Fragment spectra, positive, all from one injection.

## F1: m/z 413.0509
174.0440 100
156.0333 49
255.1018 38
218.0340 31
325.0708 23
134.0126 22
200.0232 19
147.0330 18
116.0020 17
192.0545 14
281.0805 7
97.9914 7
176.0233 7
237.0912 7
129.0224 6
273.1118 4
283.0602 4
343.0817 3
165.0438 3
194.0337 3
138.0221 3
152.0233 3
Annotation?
No confident match or formula. RT = 237 s

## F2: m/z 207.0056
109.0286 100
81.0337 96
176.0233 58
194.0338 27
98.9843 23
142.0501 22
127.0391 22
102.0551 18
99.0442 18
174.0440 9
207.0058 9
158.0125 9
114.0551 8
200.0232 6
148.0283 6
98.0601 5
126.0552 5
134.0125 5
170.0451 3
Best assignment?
The ion is C6H8O6P+. This ion alone may not settle the call. (p = 0.94). RT = 238 s.
Peak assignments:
  m/z 81.0337 C5H5O+
  m/z 98.9843 H4O4P+
  m/z 99.0442 C5H7O2+
  m/z 109.0286 C6H5O2+ (H3PO4 lost)
  m/z 127.0391 C6H7O3+ (HPO3 lost)
  m/z 207.0058 C6H8O6P+ (precursor)

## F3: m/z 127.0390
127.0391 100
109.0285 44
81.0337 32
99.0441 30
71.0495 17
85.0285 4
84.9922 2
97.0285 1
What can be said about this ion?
The ion is C6H7O3+. (p = 1.00). RT = 236 s.
Peak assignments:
  m/z 71.0495 C4H7O+ (C2O2 lost)
  m/z 81.0337 C5H5O+ (CH2O2 lost)
  m/z 84.9922 C3HO3+ (C3H6 lost)
  m/z 85.0285 C4H5O2+ (C2H2O lost)
  m/z 99.0441 C5H7O2+ (CO lost)
  m/z 109.0285 C6H5O2+ (H2O lost)
  m/z 127.0391 C6H7O3+ (precursor)

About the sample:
Sample origin: Solanum lycopersicum
Mass spectrometer: Q Exactive
Study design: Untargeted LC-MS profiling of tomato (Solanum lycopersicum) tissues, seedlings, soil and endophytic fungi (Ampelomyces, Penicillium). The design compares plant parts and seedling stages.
Run details: method: Scherzo column, positive ESI, Q Exactive; material: Skin; extract: methanol-water (1:1)
Study: Tomato Endophyte Positive Mode
Keywords: Tomato, Endophyte
